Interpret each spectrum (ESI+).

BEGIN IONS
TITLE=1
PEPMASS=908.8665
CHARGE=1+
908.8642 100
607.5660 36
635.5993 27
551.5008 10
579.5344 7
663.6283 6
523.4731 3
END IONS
triacylglycerol; TG 54:0; C57H110O6; [M+NH4]+. Retention 11.3 min.

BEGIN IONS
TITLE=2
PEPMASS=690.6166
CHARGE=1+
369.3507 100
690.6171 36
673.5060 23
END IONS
Fragments are those of a cholesteryl ester. Mass fits CE 20:4, C47H76O2, as [M+NH4]+. Retention 12.5 min.

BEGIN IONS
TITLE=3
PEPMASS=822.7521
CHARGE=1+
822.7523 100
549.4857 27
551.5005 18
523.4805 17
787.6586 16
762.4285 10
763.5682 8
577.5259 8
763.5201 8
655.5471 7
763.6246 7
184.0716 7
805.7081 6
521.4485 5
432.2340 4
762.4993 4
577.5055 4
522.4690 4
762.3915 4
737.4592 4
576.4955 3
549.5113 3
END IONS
triacylglycerol; TG 48:1; C51H96O6; [M+NH4]+. Retention 12.2 min.

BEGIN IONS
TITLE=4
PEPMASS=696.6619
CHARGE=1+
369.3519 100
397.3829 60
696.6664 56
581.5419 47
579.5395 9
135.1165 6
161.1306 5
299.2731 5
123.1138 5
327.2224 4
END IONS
Lipid: CE 20:1 (C47H82O2, [M+NH4]+). Retention 11.3 min.

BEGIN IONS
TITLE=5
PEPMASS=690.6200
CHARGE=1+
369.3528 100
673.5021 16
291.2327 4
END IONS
cholesteryl ester; CE 20:4; C47H76O2; [M+NH4]+. Retention 14.0 min.

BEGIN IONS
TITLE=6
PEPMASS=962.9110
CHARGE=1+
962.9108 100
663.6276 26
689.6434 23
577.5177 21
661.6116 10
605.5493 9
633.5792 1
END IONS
triacylglycerol; TG 58:1; C61H116O6; [M+NH4]+. Only the total of carbons and double bonds is known. Retention 11.6 min.

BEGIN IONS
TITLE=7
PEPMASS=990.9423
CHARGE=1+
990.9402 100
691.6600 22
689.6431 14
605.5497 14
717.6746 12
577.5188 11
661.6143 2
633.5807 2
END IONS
triacylglycerol; TG 60:1; C63H120O6; [M+NH4]+. Retention 12.0 min.

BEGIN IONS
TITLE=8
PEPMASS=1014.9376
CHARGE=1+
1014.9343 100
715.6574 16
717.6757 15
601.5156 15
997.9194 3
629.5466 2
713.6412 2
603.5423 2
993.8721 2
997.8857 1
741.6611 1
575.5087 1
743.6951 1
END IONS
triacylglycerol; TG 62:3; C65H120O6; [M+NH4]+. Retention 11.7 min.

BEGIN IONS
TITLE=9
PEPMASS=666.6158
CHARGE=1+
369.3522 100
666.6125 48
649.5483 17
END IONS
CE 18:2, C45H76O2, [M+NH4]+; cholesteryl ester by its class-specific fragments. Retention 16.7 min.

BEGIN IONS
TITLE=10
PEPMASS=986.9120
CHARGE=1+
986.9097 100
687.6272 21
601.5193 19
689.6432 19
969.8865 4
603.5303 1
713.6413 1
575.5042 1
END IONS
Lipid: TG 60:3 (C63H116O6, [M+NH4]+). Retention 11.5 min.

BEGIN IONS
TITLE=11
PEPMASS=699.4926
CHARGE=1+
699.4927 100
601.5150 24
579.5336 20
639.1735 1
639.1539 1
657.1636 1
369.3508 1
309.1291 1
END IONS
Likely formula C37H73O8P ([M+Na]+, ion C37H73NaO8P+). Likely class: Glycerophospholipids. (p = 0.98). Retention 11.9 min.

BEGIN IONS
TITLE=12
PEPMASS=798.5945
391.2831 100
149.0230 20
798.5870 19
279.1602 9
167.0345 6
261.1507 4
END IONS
No annotation. Retention 15.6 min.

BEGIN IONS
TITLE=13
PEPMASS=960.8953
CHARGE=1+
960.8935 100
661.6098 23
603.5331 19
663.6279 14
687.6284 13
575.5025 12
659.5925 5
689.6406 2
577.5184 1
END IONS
[M+NH4]+ of TG 58:2, C61H114O6 (rule-based lipid annotation). Retention 11.4 min.

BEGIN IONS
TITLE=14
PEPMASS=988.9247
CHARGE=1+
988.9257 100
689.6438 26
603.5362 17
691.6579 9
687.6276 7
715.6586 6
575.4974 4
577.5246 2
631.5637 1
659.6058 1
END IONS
[M+NH4]+ of TG 60:2, C63H118O6 (rule-based lipid annotation). Retention 11.7 min.

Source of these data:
Method: reversed phase LC-QTOF
Run type: pooled QC
Dataset: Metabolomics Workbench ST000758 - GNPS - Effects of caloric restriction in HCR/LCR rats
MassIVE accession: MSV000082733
